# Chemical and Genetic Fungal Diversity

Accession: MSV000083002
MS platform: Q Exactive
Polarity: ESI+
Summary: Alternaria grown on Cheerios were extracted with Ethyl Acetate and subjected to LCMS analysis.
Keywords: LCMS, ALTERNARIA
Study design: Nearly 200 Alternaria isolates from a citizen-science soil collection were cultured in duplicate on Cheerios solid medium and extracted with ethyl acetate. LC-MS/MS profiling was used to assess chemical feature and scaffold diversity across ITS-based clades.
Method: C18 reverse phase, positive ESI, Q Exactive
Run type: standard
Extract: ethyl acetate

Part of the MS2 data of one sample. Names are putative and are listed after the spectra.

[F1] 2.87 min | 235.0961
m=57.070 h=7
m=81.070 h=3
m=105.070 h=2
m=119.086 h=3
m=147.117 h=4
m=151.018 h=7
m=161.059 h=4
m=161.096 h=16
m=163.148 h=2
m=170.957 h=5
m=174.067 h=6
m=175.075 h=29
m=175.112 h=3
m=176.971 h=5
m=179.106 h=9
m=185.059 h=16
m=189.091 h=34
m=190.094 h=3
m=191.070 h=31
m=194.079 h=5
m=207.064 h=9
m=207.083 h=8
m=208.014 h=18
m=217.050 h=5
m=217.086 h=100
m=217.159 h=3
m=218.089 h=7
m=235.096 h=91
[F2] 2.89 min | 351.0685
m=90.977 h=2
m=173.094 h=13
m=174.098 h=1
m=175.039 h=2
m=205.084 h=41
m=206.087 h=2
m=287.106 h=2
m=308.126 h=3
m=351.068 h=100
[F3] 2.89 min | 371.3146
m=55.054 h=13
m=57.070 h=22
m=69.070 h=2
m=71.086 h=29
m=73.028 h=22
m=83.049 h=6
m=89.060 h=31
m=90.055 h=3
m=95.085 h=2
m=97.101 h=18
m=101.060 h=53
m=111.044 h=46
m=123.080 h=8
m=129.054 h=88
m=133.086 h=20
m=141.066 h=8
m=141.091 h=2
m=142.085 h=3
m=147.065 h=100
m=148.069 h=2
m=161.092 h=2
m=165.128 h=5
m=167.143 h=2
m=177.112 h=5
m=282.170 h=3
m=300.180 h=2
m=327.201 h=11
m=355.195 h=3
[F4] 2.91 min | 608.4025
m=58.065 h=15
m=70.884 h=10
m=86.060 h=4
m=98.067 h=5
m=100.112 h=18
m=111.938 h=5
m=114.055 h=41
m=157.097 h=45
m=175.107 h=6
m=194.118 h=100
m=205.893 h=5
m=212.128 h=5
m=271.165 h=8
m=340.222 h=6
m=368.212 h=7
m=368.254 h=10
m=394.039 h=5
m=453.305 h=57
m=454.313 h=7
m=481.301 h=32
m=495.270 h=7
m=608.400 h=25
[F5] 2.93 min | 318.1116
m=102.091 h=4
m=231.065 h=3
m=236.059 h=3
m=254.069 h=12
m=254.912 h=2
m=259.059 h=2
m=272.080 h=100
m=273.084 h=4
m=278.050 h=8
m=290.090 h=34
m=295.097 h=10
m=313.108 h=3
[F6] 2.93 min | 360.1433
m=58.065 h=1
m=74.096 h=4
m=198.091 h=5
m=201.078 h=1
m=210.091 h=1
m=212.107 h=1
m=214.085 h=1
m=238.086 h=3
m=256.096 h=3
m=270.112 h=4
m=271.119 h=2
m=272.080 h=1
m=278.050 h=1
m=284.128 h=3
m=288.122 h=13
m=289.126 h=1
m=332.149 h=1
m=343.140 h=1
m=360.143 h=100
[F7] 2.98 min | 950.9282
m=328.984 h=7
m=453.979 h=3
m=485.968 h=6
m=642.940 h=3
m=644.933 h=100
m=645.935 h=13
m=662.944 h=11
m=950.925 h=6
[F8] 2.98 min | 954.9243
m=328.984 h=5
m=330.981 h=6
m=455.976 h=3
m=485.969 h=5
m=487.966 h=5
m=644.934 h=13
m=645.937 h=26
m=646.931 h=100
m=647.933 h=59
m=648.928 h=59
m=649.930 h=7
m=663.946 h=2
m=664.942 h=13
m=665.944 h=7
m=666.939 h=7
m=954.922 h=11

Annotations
F1 (235.0961): C13H15O4+; most likely C13H14O4 as [M+H]+. No structure assigned.
Peak formulas, by exact mass: 57.070 C4H9+ | 161.059 C10H9O2+ loss of C3H6O2 | 161.096 C11H13O+ loss of C2H2O3 | 175.075 C11H11O2+ loss of C2H4O2 | 179.106 C11H15O2+ loss of C2O2 | 185.059 C12H9O2+ loss of CH6O2 | 189.091 C12H13O2+ loss of CH2O2 | 191.070 C11H11O3+ loss of C2H4O | 207.064 C11H11O4+ loss of C2H4 | 217.086 C13H13O3+ loss of H2O | 235.096 C13H15O4+ precursor
F2 (351.0685): No annotation.
F3 (371.3146): Level 3: C22H42O4 | [M+H]+ | Di(2-ethylhexyl) adipate or isomer | CCCCC(CC)COC(=O)CCCCC(=O)OCC(CC)CCCC.
Peak formulas, by exact mass: 55.054 C4H7+ | 57.070 C4H9+ | 71.086 C5H11+ | 83.049 C5H7O+ | 101.060 C5H9O2+ | 111.044 C6H7O2+ | 129.054 C6H9O3+ | 147.065 C6H11O4+
F4 (608.4025): C31H54N5O7+; most likely C31H53N5O7 as [M+H]+. No structure assigned.
Peak formulas, by exact mass: 58.065 C3H8N+ | 86.060 C4H8NO+ | 100.112 C6H14N+ | 114.055 C5H8NO2+ | 157.097 C7H13N2O2+ | 175.107 C7H15N2O3+ | 194.118 C11H16NO2+ | 212.128 C11H18NO3+ | 271.165 C13H23N2O4+ | 340.222 C17H30N3O4+ | 368.212 C13H30N5O7+ | 368.254 C19H34N3O4+ | 453.305 C23H41N4O5+ | 481.301 C24H41N4O6+ | 608.400 C31H54N5O7+ precursor
Chance of each structure for C31H53N5O7 [M+H]+: CCC(C)C1NC(=O)C2CCCN2C(=O)C(C(C)CC)OC(=O)CCNC(=O)C(C)N(C)C(=O)C(C(C)CC)N(C)C1=O, p=0.07 | CCC(C)C1N=C(O)C2CCCN2C(=O)C(CC(C)C)OC(=O)CCN=C(O)C(C)N(C)C(=O)C(C(C)CC)N(C)C1=O, p=0.06 | other, p=0.87
F5 (318.1116): Not annotated.
F6 (360.1433): Ion formula C19H22NO6+; adduct and structure open.
Peak formulas, by exact mass: 58.065 C3H8N+ | 74.096 C4H12N+ | 198.091 C13H12NO+ | 210.091 C14H12NO+ | 212.107 C14H14NO+ | 214.085 C13H12NO2+ | 238.086 C15H12NO2+ | 256.096 C15H14NO3+ | 270.112 C16H16NO3+ loss of C3H6O3 | 284.128 C17H18NO3+ loss of C2H4O3 | 288.122 C16H18NO4+ loss of C3H4O2 | 332.149 C18H22NO5+ loss of CO | 360.143 C19H22NO6+ precursor
F7 (950.9282): Unassigned.
F8 (954.9243): Unassigned.
